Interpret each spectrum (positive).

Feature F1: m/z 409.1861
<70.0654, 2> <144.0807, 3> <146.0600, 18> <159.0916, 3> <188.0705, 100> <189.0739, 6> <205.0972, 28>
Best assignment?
The ion is C22H25N4O4+. Likely class: Indoles and derivatives. Confidence 0.99. tR 0.8 min.
Ranked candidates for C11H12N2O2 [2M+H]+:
0.30 Tryptophan, NC(Cc1c[nH]c2ccccc12)C(=O)O
0.70 not listed
Peaks:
205.0972 C11H13N2O2+
188.0705 C11H10NO2+
146.0600 C9H8NO+

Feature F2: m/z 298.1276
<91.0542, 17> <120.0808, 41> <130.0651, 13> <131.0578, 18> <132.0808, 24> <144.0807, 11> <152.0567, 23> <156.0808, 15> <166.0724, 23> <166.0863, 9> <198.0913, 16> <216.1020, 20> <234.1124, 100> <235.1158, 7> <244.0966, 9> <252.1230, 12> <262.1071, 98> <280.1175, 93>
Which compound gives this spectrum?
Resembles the [M+H]+ spectrum of a known compound (O=CC(NC(Cc1ccccc1)C(=O)O)C(O)C(O)C(O)CO, m/z 328.1391); the precursor differs by -CH2O. So [M+H]+ of C14H19NO6. Treat the relationship as a lead only. tR 0.5 min.
Peaks:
280.1175 C14H18NO5+
262.1071 C14H16NO4+
252.1230 C13H18NO4+
244.0966 C14H14NO3+
234.1124 C13H16NO3+
216.1020 C13H14NO2+
198.0913 C13H12NO+
166.0863 C9H12NO2+
156.0808 C11H10N+
144.0807 C10H10N+
132.0808 C9H10N+
130.0651 C9H8N+
120.0808 C8H10N+
91.0542 C7H7+

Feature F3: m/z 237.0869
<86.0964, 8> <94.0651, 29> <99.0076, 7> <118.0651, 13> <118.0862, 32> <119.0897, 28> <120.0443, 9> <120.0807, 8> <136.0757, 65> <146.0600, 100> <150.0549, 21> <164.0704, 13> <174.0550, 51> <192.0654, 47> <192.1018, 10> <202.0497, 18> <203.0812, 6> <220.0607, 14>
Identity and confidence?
Formula C11H12N2O4, ion [M+H]+. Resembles Formylkynurenine (N(C=O)c1ccccc1C(=O)CC(N)C(=O)O) but not peak for peak; possibly an isomer. tR 0.5 min.
Peaks:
220.0607 C11H10NO4+
202.0497 C11H8NO3+
192.0654 C10H10NO3+
174.0550 C10H8NO2+
164.0704 C9H10NO2+
150.0549 C8H8NO2+
146.0600 C9H8NO+
136.0757 C8H10NO+
120.0443 C7H6NO+
118.0651 C8H8N+
99.0076 C4H3O3+
94.0651 C6H8N+

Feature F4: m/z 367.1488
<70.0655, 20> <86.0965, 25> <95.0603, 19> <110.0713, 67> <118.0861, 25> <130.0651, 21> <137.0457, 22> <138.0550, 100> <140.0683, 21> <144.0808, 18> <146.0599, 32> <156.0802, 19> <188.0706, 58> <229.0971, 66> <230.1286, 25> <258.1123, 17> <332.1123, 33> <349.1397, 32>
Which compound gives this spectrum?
Likely formula C17H22N2O7 ([M+H]+, ion C17H23N2O7+). Confidence 0.93. tR 0.9 min.
Ranked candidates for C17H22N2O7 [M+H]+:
0.09 1-beta-D-Glucopyranosyl-L-tryptophan, NC(Cc1cn(C2OC(CO)C(O)C(O)C2O)c2ccccc12)C(=O)O
0.06 Tryptophan 2-C-mannoside, NC(Cc1c(C2OC(CO)C(O)C(O)C2O)[nH]c2ccccc12)C(=O)O
0.85 not listed
Peaks:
349.1397 C17H21N2O6+
332.1123 C17H18NO6+
258.1123 C15H16NO3+
229.0971 C13H13N2O2+
188.0706 C11H10NO2+
156.0802 C11H10N+
146.0599 C9H8NO+
144.0808 C10H10N+
138.0550 C7H8NO2+
130.0651 C9H8N+
118.0861 C5H12NO2+
95.0603 C5H7N2+
86.0965 C5H12N+
70.0655 C4H8N+

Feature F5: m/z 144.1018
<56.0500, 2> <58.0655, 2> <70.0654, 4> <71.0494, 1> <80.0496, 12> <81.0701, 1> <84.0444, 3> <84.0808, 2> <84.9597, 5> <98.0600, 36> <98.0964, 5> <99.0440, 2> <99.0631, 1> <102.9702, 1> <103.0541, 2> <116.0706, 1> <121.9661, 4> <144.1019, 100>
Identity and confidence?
The ion is C7H14NO2+. Confidence 0.96. tR 0.4 min.
Peaks:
144.1019 C7H14NO2+ precursor
99.0440 C5H7O2+
98.0964 C6H12N+
98.0600 C5H8NO+
84.0808 C5H10N+
84.0444 C4H6NO+
80.0496 C5H6N+
70.0654 C4H8N+
58.0655 C3H8N+
56.0500 C3H6N+

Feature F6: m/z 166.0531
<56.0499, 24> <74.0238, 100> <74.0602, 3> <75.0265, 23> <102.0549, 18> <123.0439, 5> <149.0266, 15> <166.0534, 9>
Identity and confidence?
[M+H]+ of Methionine sulfoxide (C5H11NO3S); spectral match. CS(=O)CCC(N)C(=O)O Regioisomers cannot be ruled out by MS2. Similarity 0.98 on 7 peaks. tR 0.3 min.
Peaks:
166.0534 C5H12NO3S+ precursor
149.0266 C5H9O3S+
102.0549 C4H8NO2+
74.0602 C3H8NO+
74.0238 C2H4NO2+
56.0499 C3H6N+

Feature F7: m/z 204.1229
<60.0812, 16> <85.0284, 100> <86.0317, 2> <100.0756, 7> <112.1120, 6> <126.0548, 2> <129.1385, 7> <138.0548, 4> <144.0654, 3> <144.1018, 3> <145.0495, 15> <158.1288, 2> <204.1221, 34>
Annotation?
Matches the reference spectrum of Acetylcarnitine. Formula C9H18NO4, ion [M]+, structure CC(=O)OC(CC(=O)O)C[N+](C)(C)C. In shorthand, CAR 2:0. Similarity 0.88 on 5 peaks. tR 0.3 min.
Peaks:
204.1221 C9H18NO4+ precursor
145.0495 C6H9O4+
144.1018 C7H14NO2+
85.0284 C4H5O2+ acylcarnitine marker
60.0812 C3H10N+ protonated trimethylamine

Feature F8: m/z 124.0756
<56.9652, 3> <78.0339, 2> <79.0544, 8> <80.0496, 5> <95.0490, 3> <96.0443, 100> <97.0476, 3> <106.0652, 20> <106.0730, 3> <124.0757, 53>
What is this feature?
The ion is C7H10NO+. Confidence 1.00. tR 0.6 min.
Peaks:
124.0757 C7H10NO+ precursor
106.0652 C7H8N+
96.0443 C5H6NO+
80.0496 C5H6N+
79.0544 C6H7+

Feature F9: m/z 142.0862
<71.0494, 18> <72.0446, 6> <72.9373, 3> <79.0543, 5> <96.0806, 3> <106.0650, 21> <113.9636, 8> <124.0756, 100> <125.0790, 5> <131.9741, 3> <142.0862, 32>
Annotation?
The ion is C7H12NO2+. Confidence 0.99. tR 0.6 min.
Peaks:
142.0862 C7H12NO2+ precursor
124.0756 C7H10NO+
106.0650 C7H8N+
79.0543 C6H7+
72.0446 C3H6NO+
71.0494 C4H7O+

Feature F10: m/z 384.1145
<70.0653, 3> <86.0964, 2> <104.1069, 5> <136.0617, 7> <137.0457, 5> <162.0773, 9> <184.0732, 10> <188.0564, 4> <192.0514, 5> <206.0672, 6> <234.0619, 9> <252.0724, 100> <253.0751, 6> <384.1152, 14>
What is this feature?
C14H17N5O8, seen as [M+H]+. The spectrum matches S-N6-succinyladenosine, O=C(O)CC(Nc1ncnc2c1ncn2C1OC(CO)C(O)C1O)C(=O)O (MSI level 2). Isomers are not excluded. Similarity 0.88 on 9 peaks. tR 0.6 min.
Peaks:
384.1152 C14H18N5O8+ precursor
252.0724 C9H10N5O4+
206.0672 C8H8N5O2+
192.0514 C7H6N5O2+
188.0564 C8H6N5O+
162.0773 C7H8N5+
136.0617 C5H6N5+ protonated adenine

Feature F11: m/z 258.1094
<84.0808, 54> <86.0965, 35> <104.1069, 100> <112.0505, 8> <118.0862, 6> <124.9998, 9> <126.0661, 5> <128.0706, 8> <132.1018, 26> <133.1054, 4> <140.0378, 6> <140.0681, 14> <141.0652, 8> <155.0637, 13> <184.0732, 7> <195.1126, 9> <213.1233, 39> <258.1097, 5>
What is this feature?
The ion is C8H21NO6P+. Confidence 1.00. tR 0.3 min.
Peaks:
258.1097 C8H21NO6P+ precursor
184.0732 C5H15NO4P+
132.1018 C6H14NO2+
128.0706 C6H10NO2+
124.9998 C2H6O4P+
118.0862 C5H12NO2+
104.1069 C5H14NO+
86.0965 C5H12N+
84.0808 C5H10N+

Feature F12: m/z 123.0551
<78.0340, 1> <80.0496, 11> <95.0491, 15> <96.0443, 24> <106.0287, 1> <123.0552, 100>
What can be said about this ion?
Likely formula C6H6N2O ([M+H]+, ion C6H7N2O+). Confidence 0.98. tR 0.4 min.
Ranked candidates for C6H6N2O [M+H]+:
0.48 Nicotinamide, NC(=O)c1cccnc1
0.09 Isonicotinamide, NC(=O)c1ccncc1
0.43 not listed
Peaks:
123.0552 C6H7N2O+ precursor
106.0287 C6H4NO+
96.0443 C5H6NO+
80.0496 C5H6N+

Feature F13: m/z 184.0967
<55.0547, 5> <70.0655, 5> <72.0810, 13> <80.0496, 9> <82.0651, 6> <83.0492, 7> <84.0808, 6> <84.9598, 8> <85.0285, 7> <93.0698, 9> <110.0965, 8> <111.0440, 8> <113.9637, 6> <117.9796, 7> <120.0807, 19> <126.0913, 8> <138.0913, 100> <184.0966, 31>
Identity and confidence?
Likely formula C9H13NO3 ([M+H]+, ion C9H14NO3+). Confidence 0.78. tR 0.6 min.
Peaks:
184.0966 C9H14NO3+ precursor
138.0913 C8H12NO+
126.0913 C7H12NO+
120.0807 C8H10N+
111.0440 C6H7O2+
110.0965 C7H12N+
93.0698 C7H9+
85.0285 C4H5O2+
84.0808 C5H10N+
83.0492 C5H7O+
82.0651 C5H8N+
80.0496 C5H6N+
72.0810 C4H10N+
70.0655 C4H8N+
55.0547 C4H7+

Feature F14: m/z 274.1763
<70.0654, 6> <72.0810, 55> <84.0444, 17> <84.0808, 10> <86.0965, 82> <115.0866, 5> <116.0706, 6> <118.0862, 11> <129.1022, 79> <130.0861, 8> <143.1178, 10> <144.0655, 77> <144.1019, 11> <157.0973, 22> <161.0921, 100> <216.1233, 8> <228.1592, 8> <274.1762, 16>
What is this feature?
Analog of isoleucyl-lysine (CCC(C)C(N)C(=O)NC(CCCCN)C(=O)O); mass difference +13.9793, +O -H2. So [M+H]+ of C12H23N3O4. The scaffold is a hypothesis. tR 0.8 min.
Peaks:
274.1762 C12H24N3O4+ precursor
161.0921 C6H13N2O3+
157.0973 C7H13N2O2+
144.0655 C6H10NO3+
143.1178 C7H15N2O+
130.0861 C6H12NO2+
129.1022 C6H13N2O+
115.0866 C5H11N2O+
86.0965 C5H12N+
84.0808 C5H10N+
84.0444 C4H6NO+
72.0810 C4H10N+
70.0654 C4H8N+

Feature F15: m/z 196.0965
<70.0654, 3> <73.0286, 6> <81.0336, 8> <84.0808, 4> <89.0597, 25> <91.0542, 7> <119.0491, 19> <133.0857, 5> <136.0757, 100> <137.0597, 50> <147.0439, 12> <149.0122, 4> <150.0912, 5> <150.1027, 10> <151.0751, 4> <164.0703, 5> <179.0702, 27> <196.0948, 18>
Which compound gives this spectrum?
[M+H]+ of C10H13NO3. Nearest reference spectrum Tyrosine methyl ester, COC(=O)C(N)Cc1ccc(O)cc1; the fit is partial, so an isomer is as likely. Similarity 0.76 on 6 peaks. tR 0.6 min.
Peaks:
196.0948 C10H14NO3+ precursor
179.0702 C10H11O3+
151.0751 C9H11O2+
147.0439 C9H7O2+
137.0597 C8H9O2+
136.0757 C8H10NO+
119.0491 C8H7O+
91.0542 C7H7+

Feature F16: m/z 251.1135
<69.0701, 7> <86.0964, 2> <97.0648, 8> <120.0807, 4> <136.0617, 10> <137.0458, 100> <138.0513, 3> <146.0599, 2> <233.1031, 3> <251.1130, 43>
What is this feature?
Likely formula C11H14N4O3 ([M+H]+, ion C11H15N4O3+). Confidence 0.93. tR 0.9 min.
Ranked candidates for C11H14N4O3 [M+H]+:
0.18 O=C(O)CCCCCn1cnc2c(=O)[nH]cnc21 (in silico)
0.06 Aristeromycin M, CC1CC(n2cnc3c(=O)[nH]cnc32)C(O)C1O
0.76 not listed
Peaks:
251.1130 C11H15N4O3+ precursor
137.0458 C5H5N4O+
120.0807 C8H10N+
97.0648 C6H9O+
69.0701 C5H9+

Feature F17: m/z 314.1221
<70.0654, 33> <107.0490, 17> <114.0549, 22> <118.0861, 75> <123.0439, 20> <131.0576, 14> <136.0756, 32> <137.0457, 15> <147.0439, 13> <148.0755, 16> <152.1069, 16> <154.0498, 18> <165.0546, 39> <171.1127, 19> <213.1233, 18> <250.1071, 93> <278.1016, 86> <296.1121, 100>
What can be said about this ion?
Likely formula C14H19NO7 ([M+H]+, ion C14H20NO7+). Confidence 0.96. tR 0.4 min.
Ranked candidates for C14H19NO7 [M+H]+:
0.13 O=C(O)C(Cc1ccc(O)cc1)NCC1(O)OCC(O)C1O (in silico)
0.06 O=C(O)C(Cc1ccc(O)cc1)NCC(=O)C(O)C(O)CO (in silico)
0.81 not listed
Peaks:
296.1121 C14H18NO6+
278.1016 C14H16NO5+
250.1071 C13H16NO4+
165.0546 C9H9O3+
154.0498 C7H8NO3+
152.1069 C9H14NO+
148.0755 C9H10NO+
147.0439 C9H7O2+
136.0756 C8H10NO+
123.0439 C7H7O2+
118.0861 C5H12NO2+
114.0549 C5H8NO2+
107.0490 C7H7O+
70.0654 C4H8N+

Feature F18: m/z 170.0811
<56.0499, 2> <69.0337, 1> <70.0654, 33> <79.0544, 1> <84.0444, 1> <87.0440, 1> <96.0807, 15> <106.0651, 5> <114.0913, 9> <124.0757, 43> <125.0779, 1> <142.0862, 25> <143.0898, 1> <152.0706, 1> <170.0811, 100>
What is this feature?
The ion is C8H12NO3+. Confidence 1.00. tR 0.6 min.
Ranked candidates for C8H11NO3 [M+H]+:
0.13 CC1OC(=O)C2CCCN2C1=O
0.87 not listed
Peaks:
170.0811 C8H12NO3+ precursor
142.0862 C7H12NO2+
124.0757 C7H10NO+
114.0913 C6H12NO+
106.0651 C7H8N+
96.0807 C6H10N+
70.0654 C4H8N+
56.0499 C3H6N+

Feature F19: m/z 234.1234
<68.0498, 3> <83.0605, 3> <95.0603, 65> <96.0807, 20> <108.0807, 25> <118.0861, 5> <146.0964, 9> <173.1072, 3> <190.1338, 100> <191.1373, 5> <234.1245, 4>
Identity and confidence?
Ion formula probably C12H16N3O2+. Confidence 0.59. tR 1.0 min.
Ranked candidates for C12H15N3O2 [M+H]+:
0.30 Cc1ccc(C)n1C(Cc1cnc[nH]1)C(=O)O
0.17 Cc1cc(C(=O)O)c(C)n1CCc1cnc[nH]1
0.53 not listed
Peaks:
234.1245 C12H16N3O2+ precursor
190.1338 C11H16N3+
146.0964 C10H12N+
118.0861 C5H12NO2+
108.0807 C7H10N+
96.0807 C6H10N+
95.0603 C5H7N2+

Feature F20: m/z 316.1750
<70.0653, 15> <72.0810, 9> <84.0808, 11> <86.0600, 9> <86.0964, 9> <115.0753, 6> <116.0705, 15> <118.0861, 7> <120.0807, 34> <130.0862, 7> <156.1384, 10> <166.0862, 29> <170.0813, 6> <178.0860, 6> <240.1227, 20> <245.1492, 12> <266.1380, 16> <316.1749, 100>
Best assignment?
Ion formula probably C15H26NO6+. Confidence 0.80. tR 0.5 min.
Peaks:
316.1749 C15H26NO6+ precursor
266.1380 C14H20NO4+
240.1227 C12H18NO4+
170.0813 C8H12NO3+
166.0862 C9H12NO2+
156.1384 C9H18NO+
130.0862 C6H12NO2+
120.0807 C8H10N+
118.0861 C5H12NO2+
116.0705 C5H10NO2+
115.0753 C6H11O2+
86.0964 C5H12N+
86.0600 C4H8NO+
84.0808 C5H10N+
72.0810 C4H10N+
70.0653 C4H8N+

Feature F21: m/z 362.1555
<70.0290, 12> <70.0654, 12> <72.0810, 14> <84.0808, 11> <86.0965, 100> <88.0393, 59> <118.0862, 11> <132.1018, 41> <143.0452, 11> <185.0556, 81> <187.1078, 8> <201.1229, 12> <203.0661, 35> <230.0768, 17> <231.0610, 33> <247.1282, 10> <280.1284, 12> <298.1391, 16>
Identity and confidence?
Likely formula C14H23N3O8 ([M+H]+, ion C14H24N3O8+). Confidence 0.96. tR 0.6 min.
Ranked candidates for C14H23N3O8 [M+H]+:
0.14 Asp-Asp-Leu, CC(C)CC(NC(=O)C(CC(=O)O)NC(=O)C(N)CC(=O)O)C(=O)O
0.13 Asp-Asp-Ile, CCC(C)C(NC(=O)C(CC(=O)O)NC(=O)C(N)CC(=O)O)C(=O)O
0.73 not listed
Peaks:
298.1391 C13H20N3O5+
280.1284 C13H18N3O4+
247.1282 C10H19N2O5+
231.0610 C8H11N2O6+
230.0768 C8H12N3O5+
203.0661 C7H11N2O5+
201.1229 C9H17N2O3+
187.1078 C8H15N2O3+
185.0556 C7H9N2O4+
143.0452 C5H7N2O3+
132.1018 C6H14NO2+
118.0862 C5H12NO2+
88.0393 C3H6NO2+
86.0965 C5H12N+
84.0808 C5H10N+
72.0810 C4H10N+
70.0654 C4H8N+
70.0290 C3H4NO+

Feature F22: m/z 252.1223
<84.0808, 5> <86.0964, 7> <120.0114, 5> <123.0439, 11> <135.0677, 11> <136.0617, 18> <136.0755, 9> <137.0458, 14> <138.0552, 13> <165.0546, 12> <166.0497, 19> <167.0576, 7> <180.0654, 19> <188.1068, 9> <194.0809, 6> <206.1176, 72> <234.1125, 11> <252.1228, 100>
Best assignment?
Likely formula C13H17NO4 ([M+H]+, ion C13H18NO4+). Confidence 0.97. tR 0.5 min.
Ranked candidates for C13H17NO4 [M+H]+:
0.14 CC(=O)C(C)NC(Cc1ccc(O)cc1)C(=O)O (in silico)
0.08 3-(4-hydroxyphenyl)-2-(2-oxobutylamino)propanoic acid, CCC(=O)CNC(Cc1ccc(O)cc1)C(=O)O
0.06 O=C(O)C(Cc1ccc(O)cc1)NCC=CCO (in silico)
0.03 N-(3-Oxobutyl)-tyrosine, CC(=O)CCNC(Cc1ccc(O)cc1)C(=O)O
0.69 not listed
Peaks:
252.1228 C13H18NO4+ precursor
234.1125 C13H16NO3+
206.1176 C12H16NO2+
194.0809 C10H12NO3+
188.1068 C12H14NO+
180.0654 C9H10NO3+
166.0497 C8H8NO3+
165.0546 C9H9O3+
138.0552 C7H8NO2+
136.0755 C8H10NO+
135.0677 C8H9NO+•
123.0439 C7H7O2+
86.0964 C5H12N+
84.0808 C5H10N+

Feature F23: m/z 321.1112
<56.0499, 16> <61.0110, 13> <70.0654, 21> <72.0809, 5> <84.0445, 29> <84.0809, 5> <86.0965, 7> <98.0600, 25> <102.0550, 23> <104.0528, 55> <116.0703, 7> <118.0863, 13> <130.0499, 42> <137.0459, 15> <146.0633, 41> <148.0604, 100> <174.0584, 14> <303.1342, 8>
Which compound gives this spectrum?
Likely formula C12H20N2O6S ([M+H]+, ion C12H21N2O6S+). Confidence 0.97. tR 0.8 min.
Ranked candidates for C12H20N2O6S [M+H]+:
0.23 CSCCC(NC(C)=O)C(=O)NC(CCC(=O)O)C(=O)O (in silico)
0.77 not listed
Peaks:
174.0584 C7H12NO2S+
148.0604 C5H10NO4+
146.0633 C6H12NOS+
130.0499 C5H8NO3+
118.0863 C5H12NO2+
116.0703 C5H10NO2+
104.0528 C4H10NS+
102.0550 C4H8NO2+
98.0600 C5H8NO+
86.0965 C5H12N+
84.0809 C5H10N+
84.0445 C4H6NO+
72.0809 C4H10N+
70.0654 C4H8N+
61.0110 C2H5S+
56.0499 C3H6N+

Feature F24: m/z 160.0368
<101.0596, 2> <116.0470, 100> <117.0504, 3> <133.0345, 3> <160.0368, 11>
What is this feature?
Likely formula C7H7NO2 ([M+Na]+, ion C7H7NNaO2+). Confidence 0.98. tR 0.3 min.
Ranked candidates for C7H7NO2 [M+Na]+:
0.19 2-Pyridylacetic acid, O=C(O)Cc1ccccn1
0.03 6-methylpyridine-2-carboxylic acid, Cc1cccc(C(=O)O)n1
0.78 not listed
Peaks:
160.0368 C7H7NNaO2+ precursor
116.0470 C6H7NNa+

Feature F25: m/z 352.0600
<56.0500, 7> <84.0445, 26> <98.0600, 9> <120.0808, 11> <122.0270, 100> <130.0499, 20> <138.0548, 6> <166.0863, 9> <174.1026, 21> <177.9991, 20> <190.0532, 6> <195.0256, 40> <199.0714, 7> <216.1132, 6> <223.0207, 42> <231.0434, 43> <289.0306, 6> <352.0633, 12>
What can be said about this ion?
The ion is C11H18N3O6S2+. Confidence 0.92. tR 0.6 min.
Peaks:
352.0633 C11H18N3O6S2+ precursor
289.0306 C10H13N2O4S2+
231.0434 C8H11N2O4S+
223.0207 C6H11N2O3S2+
199.0714 C8H11N2O4+
195.0256 C5H11N2O2S2+
190.0532 C7H12NO3S+
177.9991 C5H8NO2S2+
174.1026 C10H12N3+
166.0863 C9H12NO2+
138.0548 C7H8NO2+
130.0499 C5H8NO3+
122.0270 C3H8NO2S+
120.0808 C8H10N+
98.0600 C5H8NO+
84.0445 C4H6NO+
56.0500 C3H6N+

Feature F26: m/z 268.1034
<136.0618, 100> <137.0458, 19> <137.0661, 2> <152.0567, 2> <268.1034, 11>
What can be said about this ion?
Best structure, with high confidence: Adenosine, Nc1ncnc2c1ncn2C1OC(CO)C(O)C1O (C10H13N5O4, [M+H]+). Confidence 0.92. tR 0.4 min.
Ranked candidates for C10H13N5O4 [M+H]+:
0.92 Adenosine, Nc1ncnc2c1ncn2C1OC(CO)C(O)C1O
0.08 not listed
Peaks:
268.1034 C10H14N5O4+ precursor
137.0458 C5H5N4O+
136.0618 C5H6N5+ protonated adenine

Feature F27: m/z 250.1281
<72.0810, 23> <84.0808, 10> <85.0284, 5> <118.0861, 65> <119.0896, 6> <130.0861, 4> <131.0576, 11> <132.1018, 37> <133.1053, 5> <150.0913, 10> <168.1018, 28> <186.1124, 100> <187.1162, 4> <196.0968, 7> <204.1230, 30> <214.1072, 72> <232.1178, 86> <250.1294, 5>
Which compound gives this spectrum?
Likely formula C10H19NO6 ([M+H]+, ion C10H20NO6+). Likely class: Carboxylic acids and derivatives. Confidence 0.98. tR 0.3 min.
Ranked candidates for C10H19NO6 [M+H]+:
0.14 CC(C)C(NCC1(O)OCC(O)C1O)C(=O)O (in silico)
0.13 CC(C)C(NCC(=O)C(O)C(O)CO)C(=O)O
0.04 O=C(O)CCCCNCC1(O)OCC(O)C1O
0.69 not listed
Peaks:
250.1294 C10H20NO6+ precursor
232.1178 C10H18NO5+
214.1072 C10H16NO4+
204.1230 C9H18NO4+
196.0968 C10H14NO3+
186.1124 C9H16NO3+
168.1018 C9H14NO2+
150.0913 C9H12NO+
132.1018 C6H14NO2+
130.0861 C6H12NO2+
118.0861 C5H12NO2+
85.0284 C4H5O2+
84.0808 C5H10N+
72.0810 C4H10N+

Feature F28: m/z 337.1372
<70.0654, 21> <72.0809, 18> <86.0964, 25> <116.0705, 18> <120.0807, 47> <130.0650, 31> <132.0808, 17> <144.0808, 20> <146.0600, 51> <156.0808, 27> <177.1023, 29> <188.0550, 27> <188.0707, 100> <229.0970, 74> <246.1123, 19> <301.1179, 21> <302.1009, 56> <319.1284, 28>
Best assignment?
Likely formula C16H20N2O6 ([M+H]+, ion C16H21N2O6+). Confidence 0.95. tR 0.8 min.
Ranked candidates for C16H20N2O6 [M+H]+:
0.08 NC(Cc1cn(C2OCC(O)C(O)C2O)c2ccccc12)C(=O)O
0.08 NC(Cc1c(C2OCC(O)C(O)C2O)[nH]c2ccccc12)C(=O)O
0.05 NC(Cc1cn(C2OC(CO)C(O)C2O)c2ccccc12)C(=O)O (in silico)
0.05 O=C(O)C1Cc2c([nH]c3ccccc23)C(C(O)C(O)C(O)CO)N1
0.74 not listed
Peaks:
319.1284 C16H19N2O5+
302.1009 C16H16NO5+
301.1179 C16H17N2O4+
246.1123 C14H16NO3+
229.0970 C13H13N2O2+
188.0707 C11H10NO2+
188.0550 C7H10NO5+
177.1023 C10H13N2O+
156.0808 C11H10N+
146.0600 C9H8NO+
144.0808 C10H10N+
132.0808 C9H10N+
130.0650 C9H8N+
120.0807 C8H10N+
116.0705 C5H10NO2+
86.0964 C5H12N+
72.0809 C4H10N+
70.0654 C4H8N+

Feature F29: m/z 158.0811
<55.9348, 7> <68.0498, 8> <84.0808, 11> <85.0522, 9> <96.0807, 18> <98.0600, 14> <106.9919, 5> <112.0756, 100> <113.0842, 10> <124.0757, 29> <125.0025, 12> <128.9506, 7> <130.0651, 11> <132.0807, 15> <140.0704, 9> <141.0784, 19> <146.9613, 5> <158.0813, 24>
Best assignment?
The ion is C7H12NO3+. Confidence 1.00. tR 0.8 min.
Peaks:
158.0813 C7H12NO3+ precursor
140.0704 C7H10NO2+
112.0756 C6H10NO+
98.0600 C5H8NO+
96.0807 C6H10N+
84.0808 C5H10N+
68.0498 C4H6N+

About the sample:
Source given for the study: environmental samples
Mass spectrometer: Q Exactive
Preparation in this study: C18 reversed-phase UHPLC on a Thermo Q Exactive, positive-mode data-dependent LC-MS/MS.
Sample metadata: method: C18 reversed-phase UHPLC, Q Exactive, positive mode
Dataset: EMP 500 Metabolomics
